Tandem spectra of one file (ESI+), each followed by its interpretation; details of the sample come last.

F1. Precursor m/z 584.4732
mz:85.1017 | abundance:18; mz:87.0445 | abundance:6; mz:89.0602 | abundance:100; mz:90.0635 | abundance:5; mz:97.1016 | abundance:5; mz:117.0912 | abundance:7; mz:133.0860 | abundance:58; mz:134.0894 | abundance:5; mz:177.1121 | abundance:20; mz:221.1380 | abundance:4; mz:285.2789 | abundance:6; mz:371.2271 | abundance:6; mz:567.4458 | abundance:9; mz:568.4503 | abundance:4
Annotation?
Fragments: 567.4458 C30H63O9+, 177.1121 C8H17O4+, 133.0860 C6H13O3+, 117.0912 C6H13O2+, 89.0602 C4H9O2+, 85.1017 C6H13+. Composition C30H66NO9+; not identified further. Class: Organooxygen compounds. RT 6.0 min.

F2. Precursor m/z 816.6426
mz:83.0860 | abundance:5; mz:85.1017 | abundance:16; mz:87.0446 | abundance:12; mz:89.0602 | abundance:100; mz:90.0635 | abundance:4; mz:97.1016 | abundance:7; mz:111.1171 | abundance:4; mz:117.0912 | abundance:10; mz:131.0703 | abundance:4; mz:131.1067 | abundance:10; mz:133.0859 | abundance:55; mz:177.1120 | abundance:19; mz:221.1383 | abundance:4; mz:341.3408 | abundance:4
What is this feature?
C42H90NO13+; most likely C42H86O13 as [M+NH4]+. No structure assigned. Class: Organooxygen compounds. RT 6.3 min.
Structure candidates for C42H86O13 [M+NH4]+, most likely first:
CCCCCCCCCCCCCCCCCCOCCOCCOCCOCCOCCOCCOCCOCCOCCOCCOCCOCCO, p=30%
something else, p=70%

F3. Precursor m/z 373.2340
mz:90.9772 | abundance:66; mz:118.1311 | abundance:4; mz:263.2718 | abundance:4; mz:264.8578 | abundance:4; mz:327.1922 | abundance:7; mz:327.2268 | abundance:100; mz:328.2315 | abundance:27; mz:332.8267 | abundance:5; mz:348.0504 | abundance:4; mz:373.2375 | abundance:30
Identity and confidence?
No annotation. RT 7.3 min.

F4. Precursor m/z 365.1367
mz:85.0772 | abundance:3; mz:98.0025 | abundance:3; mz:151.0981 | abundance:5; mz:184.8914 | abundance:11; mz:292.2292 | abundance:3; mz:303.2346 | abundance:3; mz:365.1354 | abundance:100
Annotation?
No confident match or formula. RT 7.3 min.

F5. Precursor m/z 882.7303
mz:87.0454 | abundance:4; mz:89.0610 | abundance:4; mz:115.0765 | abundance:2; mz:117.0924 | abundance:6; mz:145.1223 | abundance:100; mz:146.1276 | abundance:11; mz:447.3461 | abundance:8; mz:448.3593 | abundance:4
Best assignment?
Not annotated. RT 7.3 min.

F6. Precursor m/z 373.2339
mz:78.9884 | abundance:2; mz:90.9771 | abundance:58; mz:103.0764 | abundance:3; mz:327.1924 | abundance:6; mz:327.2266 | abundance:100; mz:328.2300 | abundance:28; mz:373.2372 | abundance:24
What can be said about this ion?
No confident match or formula. RT 7.4 min.

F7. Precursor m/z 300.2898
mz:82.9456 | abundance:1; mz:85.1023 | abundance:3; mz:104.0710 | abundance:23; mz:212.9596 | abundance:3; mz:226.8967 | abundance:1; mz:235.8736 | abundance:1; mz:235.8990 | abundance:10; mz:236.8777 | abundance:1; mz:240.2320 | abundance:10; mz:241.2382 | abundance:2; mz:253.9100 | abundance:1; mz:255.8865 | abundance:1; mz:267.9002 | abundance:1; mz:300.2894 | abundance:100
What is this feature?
Peaks explained: 240.2320 C15H30NO+, 104.0710 C4H10NO2+. Composition C18H38NO2+; not identified further. RT 7.8 min.

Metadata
Sample origin: Homo sapiens
Acquired on: Q Exactive
Study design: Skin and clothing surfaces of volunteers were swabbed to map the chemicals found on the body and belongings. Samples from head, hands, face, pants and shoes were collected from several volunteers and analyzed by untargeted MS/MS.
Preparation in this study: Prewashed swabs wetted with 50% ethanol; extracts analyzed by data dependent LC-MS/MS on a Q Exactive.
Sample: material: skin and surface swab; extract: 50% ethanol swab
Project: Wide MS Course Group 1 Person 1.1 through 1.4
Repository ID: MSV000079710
